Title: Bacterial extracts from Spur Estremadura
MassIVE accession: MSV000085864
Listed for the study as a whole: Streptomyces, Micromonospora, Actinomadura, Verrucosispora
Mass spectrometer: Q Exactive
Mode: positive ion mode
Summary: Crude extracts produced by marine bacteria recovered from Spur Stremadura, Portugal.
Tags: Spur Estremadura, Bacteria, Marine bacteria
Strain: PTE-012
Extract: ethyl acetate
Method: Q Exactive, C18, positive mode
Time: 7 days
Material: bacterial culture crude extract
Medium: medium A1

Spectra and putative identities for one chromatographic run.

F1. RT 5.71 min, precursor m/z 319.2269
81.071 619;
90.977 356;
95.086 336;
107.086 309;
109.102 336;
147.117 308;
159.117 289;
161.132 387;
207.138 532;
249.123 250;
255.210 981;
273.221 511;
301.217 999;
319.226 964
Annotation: Composition C20H31O3+; not identified further.
Annotated peaks: m/z 319.226 C20H31O3+ precursor; m/z 301.217 C20H29O2+; m/z 273.221 C19H29O+; m/z 255.210 C19H27+; m/z 207.138 C13H19O2+; m/z 161.132 C12H17+; m/z 159.117 C12H15+; m/z 147.117 C11H15+; m/z 109.102 C8H13+; m/z 107.086 C8H11+; m/z 95.086 C7H11+; m/z 81.071 C6H9+

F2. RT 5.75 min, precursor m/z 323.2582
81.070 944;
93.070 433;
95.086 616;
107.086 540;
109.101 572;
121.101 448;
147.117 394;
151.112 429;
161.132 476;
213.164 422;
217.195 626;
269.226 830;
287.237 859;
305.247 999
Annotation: Composition C20H35O3+; not identified further.
Annotated peaks: m/z 305.247 C20H33O2+; m/z 287.237 C20H31O+; m/z 269.226 C20H29+; m/z 217.195 C16H25+; m/z 161.132 C12H17+; m/z 151.112 C10H15O+; m/z 147.117 C11H15+; m/z 121.101 C9H13+; m/z 109.101 C8H13+; m/z 107.086 C8H11+; m/z 95.086 C7H11+; m/z 93.070 C7H9+; m/z 81.070 C6H9+

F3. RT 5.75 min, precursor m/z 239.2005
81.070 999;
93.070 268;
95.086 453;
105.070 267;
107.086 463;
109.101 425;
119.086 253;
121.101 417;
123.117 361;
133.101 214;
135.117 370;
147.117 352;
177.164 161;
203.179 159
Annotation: Composition C15H27O2+; not identified further.
Annotated peaks: m/z 203.179 C15H23+; m/z 177.164 C13H21+; m/z 135.117 C10H15+; m/z 123.117 C9H15+; m/z 121.101 C9H13+; m/z 119.086 C9H11+; m/z 109.101 C8H13+; m/z 107.086 C8H11+; m/z 105.070 C8H9+; m/z 95.086 C7H11+; m/z 93.070 C7H9+; m/z 81.070 C6H9+

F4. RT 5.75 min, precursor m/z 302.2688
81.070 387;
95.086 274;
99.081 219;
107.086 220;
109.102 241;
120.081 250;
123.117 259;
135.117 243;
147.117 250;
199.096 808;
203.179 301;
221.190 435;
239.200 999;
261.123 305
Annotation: Composition C17H36NO3+; not identified further.
Annotated peaks: m/z 239.200 C15H27O2+; m/z 221.190 C15H25O+; m/z 203.179 C15H23+; m/z 147.117 C11H15+; m/z 135.117 C10H15+; m/z 123.117 C9H15+; m/z 109.102 C8H13+; m/z 107.086 C8H11+; m/z 99.081 C6H11O+; m/z 95.086 C7H11+; m/z 81.070 C6H9+

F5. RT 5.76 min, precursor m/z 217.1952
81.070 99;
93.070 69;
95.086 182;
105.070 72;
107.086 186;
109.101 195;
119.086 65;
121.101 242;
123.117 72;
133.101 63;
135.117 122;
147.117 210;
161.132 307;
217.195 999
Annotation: Composition C16H25+; not identified further.
Annotated peaks: m/z 217.195 C16H25+ precursor; m/z 161.132 C12H17+; m/z 147.117 C11H15+; m/z 135.117 C10H15+; m/z 133.101 C10H13+; m/z 123.117 C9H15+; m/z 121.101 C9H13+; m/z 119.086 C9H11+; m/z 109.101 C8H13+; m/z 107.086 C8H11+; m/z 105.070 C8H9+; m/z 95.086 C7H11+; m/z 93.070 C7H9+; m/z 81.070 C6H9+

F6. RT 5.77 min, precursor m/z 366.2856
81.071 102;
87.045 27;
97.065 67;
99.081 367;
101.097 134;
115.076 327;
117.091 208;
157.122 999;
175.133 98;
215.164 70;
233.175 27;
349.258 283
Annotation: Likely formula C18H36O6 ([M+NH4]+, ion C18H40NO6+).
Candidates for C18H36O6 [M+NH4]+, with the chance of each: C=CCOCC(C)OCC(C)OCC(C)OCC(C)OCC(C)O (0.17); CC1COC(C)COC(C)COC(C)COC(C)COC(C)CO1 (0.11); 1,5,9,13,17,21-hexaoxacyclotetracosane, C1COCCCOCCCOCCCOCCCOCCCOC1 (0.07); C=CCOC(C)COC(C)COC(C)COC(C)COC(C)CO (0.04); something else (0.61)
Annotated peaks: m/z 349.258 C18H37O6+; m/z 175.133 C9H19O3+; m/z 157.122 C9H17O2+; m/z 117.091 C6H13O2+; m/z 115.076 C6H11O2+; m/z 101.097 C6H13O+; m/z 99.081 C6H11O+; m/z 97.065 C6H9O+; m/z 81.071 C6H9+

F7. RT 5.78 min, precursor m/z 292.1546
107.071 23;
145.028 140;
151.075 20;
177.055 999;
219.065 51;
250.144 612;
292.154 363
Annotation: Composition C16H22NO4+; not identified further.
Annotated peaks: m/z 292.154 C16H22NO4+ precursor; m/z 250.144 C14H20NO3+; m/z 219.065 C12H11O4+; m/z 177.055 C10H9O3+; m/z 145.028 C9H5O2+

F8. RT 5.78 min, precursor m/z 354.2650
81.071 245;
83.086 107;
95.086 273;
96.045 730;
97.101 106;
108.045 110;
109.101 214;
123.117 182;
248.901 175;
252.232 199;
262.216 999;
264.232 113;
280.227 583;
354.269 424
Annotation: Tentative composition C20H36NO4+.
Annotated peaks: m/z 280.227 C17H30NO2+; m/z 264.232 C17H30NO+; m/z 262.216 C17H28NO+; m/z 252.232 C16H30NO+; m/z 123.117 C9H15+; m/z 109.101 C8H13+; m/z 108.045 C6H6NO+; m/z 97.101 C7H13+; m/z 96.045 C5H6NO+; m/z 95.086 C7H11+; m/z 83.086 C6H11+; m/z 81.071 C6H9+

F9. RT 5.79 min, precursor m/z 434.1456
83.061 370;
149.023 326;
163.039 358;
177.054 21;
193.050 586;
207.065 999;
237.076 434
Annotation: Likely formula C21H20O9 ([M+NH4]+, ion C21H24NO9+).
Candidates for C21H20O9 [M+NH4]+, with the chance of each: COC(=O)c1ccc(C(=O)OCCOC(=O)c2ccc(C(=O)OCCO)cc2)cc1 (0.18); something else (0.82)
Annotated peaks: m/z 237.076 C12H13O5+; m/z 207.065 C11H11O4+; m/z 193.050 C10H9O4+; m/z 163.039 C9H7O3+; m/z 149.023 C8H5O3+

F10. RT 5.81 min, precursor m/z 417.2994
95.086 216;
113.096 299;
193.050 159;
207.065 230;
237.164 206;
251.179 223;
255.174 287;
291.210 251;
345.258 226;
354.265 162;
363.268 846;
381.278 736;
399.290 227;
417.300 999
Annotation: Composition C26H41O4+; not identified further. Likely class: Steroids and steroid derivatives.
Annotated peaks: m/z 417.300 C26H41O4+ precursor; m/z 399.290 C26H39O3+; m/z 381.278 C26H37O2+; m/z 363.268 C26H35O+; m/z 345.258 C26H33+; m/z 255.174 C18H23O+; m/z 207.065 C11H11O4+; m/z 193.050 C10H9O4+; m/z 113.096 C7H13O+; m/z 95.086 C7H11+

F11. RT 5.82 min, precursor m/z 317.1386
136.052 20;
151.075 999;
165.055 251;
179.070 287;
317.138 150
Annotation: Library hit: 1,2-bis(3,4-dimethoxyphenyl)ethanone; C18H20O5; [M+H]+; COc1ccc(CC(=O)c2ccc(OC)c(OC)c2)cc1OC.
Annotated peaks: m/z 317.138 C18H21O5+ precursor; m/z 179.070 C10H11O3+; m/z 165.055 C9H9O3+; m/z 151.075 C9H11O2+

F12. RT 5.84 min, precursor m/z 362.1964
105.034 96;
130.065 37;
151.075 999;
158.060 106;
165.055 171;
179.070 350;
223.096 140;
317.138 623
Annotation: Composition C20H28NO5+; not identified further.
Annotated peaks: m/z 317.138 C18H21O5+; m/z 223.096 C12H15O4+; m/z 179.070 C10H11O3+; m/z 165.055 C9H9O3+; m/z 158.060 C10H8NO+; m/z 151.075 C9H11O2+; m/z 105.034 C7H5O+

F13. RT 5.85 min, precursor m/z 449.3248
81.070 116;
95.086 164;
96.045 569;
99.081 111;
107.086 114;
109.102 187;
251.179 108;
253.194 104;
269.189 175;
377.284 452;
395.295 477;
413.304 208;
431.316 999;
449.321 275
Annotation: Composition C27H45O5+; not identified further.
Annotated peaks: m/z 431.316 C27H43O4+; m/z 413.304 C27H41O3+; m/z 395.295 C27H39O2+; m/z 377.284 C27H37O+; m/z 109.102 C8H13+; m/z 107.086 C8H11+; m/z 99.081 C6H11O+; m/z 95.086 C7H11+; m/z 81.070 C6H9+

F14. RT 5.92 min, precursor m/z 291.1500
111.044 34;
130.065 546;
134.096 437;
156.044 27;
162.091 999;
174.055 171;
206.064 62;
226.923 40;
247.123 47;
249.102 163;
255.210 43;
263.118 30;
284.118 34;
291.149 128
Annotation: Composition C19H19N2O+; not identified further.
Annotated peaks: m/z 291.149 C19H19N2O+ precursor; m/z 249.102 C16H13N2O+; m/z 247.123 C17H15N2+; m/z 162.091 C10H12NO+; m/z 134.096 C9H12N+; m/z 130.065 C9H8N+

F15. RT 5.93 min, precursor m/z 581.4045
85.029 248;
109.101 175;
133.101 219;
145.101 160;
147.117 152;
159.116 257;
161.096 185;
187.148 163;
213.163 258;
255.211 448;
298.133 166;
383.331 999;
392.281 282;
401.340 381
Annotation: Composition C33H57O8+; not identified further. Likely class: Steroids and steroid derivatives.
Annotated peaks: m/z 401.340 C27H45O2+; m/z 383.331 C27H43O+; m/z 255.211 C19H27+; m/z 213.163 C16H21+; m/z 187.148 C14H19+; m/z 161.096 C11H13O+; m/z 159.116 C12H15+; m/z 147.117 C11H15+; m/z 145.101 C11H13+; m/z 133.101 C10H13+; m/z 109.101 C8H13+; m/z 85.029 C4H5O2+

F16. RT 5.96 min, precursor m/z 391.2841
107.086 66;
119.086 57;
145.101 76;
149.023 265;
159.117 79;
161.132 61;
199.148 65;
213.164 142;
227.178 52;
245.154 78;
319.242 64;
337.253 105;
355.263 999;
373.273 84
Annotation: Putatively cholic acid (C24H40O5, [M+H-H2O]+): CC(CCC(=O)O)C1CCC2C3C(O)CC4CC(O)CCC4(C)C3CC(O)C12C Isomers are not excluded.
Annotated peaks: m/z 373.273 C24H37O3+; m/z 355.263 C24H35O2+; m/z 337.253 C24H33O+; m/z 319.242 C24H31+; m/z 245.154 C16H21O2+; m/z 227.178 C17H23+; m/z 213.164 C16H21+; m/z 199.148 C15H19+; m/z 161.132 C12H17+; m/z 159.117 C12H15+; m/z 149.023 C8H5O3+; m/z 145.101 C11H13+; m/z 119.086 C9H11+; m/z 107.086 C8H11+

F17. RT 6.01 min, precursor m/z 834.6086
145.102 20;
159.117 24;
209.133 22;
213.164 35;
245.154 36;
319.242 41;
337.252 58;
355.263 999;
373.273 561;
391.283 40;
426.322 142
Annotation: Composition C48H84NO10+; not identified further.
Annotated peaks: m/z 426.322 C24H44NO5+; m/z 373.273 C24H37O3+; m/z 355.263 C24H35O2+; m/z 337.252 C24H33O+; m/z 319.242 C24H31+

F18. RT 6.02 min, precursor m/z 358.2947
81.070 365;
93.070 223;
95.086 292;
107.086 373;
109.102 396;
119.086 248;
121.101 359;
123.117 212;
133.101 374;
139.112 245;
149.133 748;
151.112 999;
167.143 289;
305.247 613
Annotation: Composition C20H40NO4+; not identified further.
Annotated peaks: m/z 305.247 C20H33O2+; m/z 167.143 C11H19O+; m/z 151.112 C10H15O+; m/z 149.133 C11H17+; m/z 139.112 C9H15O+; m/z 133.101 C10H13+; m/z 123.117 C9H15+; m/z 121.101 C9H13+; m/z 119.086 C9H11+; m/z 109.102 C8H13+; m/z 107.086 C8H11+; m/z 95.086 C7H11+; m/z 93.070 C7H9+; m/z 81.070 C6H9+

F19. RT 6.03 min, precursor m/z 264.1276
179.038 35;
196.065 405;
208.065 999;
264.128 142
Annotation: Likely formula C12H17N5S ([M+H]+, ion C12H18N5S+). Likely class: Imidazopyrimidines.
Candidates for C12H17N5S [M+H]+, with the chance of each: CSc1nc(NCC=C(C)C)c2ncn(C)c2n1 (0.50); CSc1nc(NCC=C(C)C)c2c(ncn2C)n1 (0.09); CSc1nc(NCC=C(C)C)c2n[nH]c(C)c2n1 (0.03); something else (0.38)
Annotated peaks: m/z 264.128 C12H18N5S+ precursor; m/z 208.065 C8H10N5S+; m/z 196.065 C7H10N5S+

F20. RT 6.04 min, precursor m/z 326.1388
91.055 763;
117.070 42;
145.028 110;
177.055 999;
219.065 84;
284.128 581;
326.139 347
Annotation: Composition C19H20NO4+; not identified further.
Candidates for C19H19NO4 [M+H]+, with the chance of each: COc1ccc(C=CC(=O)Nc2cccc(C)c2)cc1OC(C)=O (0.12); something else (0.88)
Annotated peaks: m/z 326.139 C19H20NO4+ precursor; m/z 284.128 C17H18NO3+; m/z 219.065 C12H11O4+; m/z 177.055 C10H9O3+; m/z 145.028 C9H5O2+; m/z 117.070 C9H9+; m/z 91.055 C7H7+
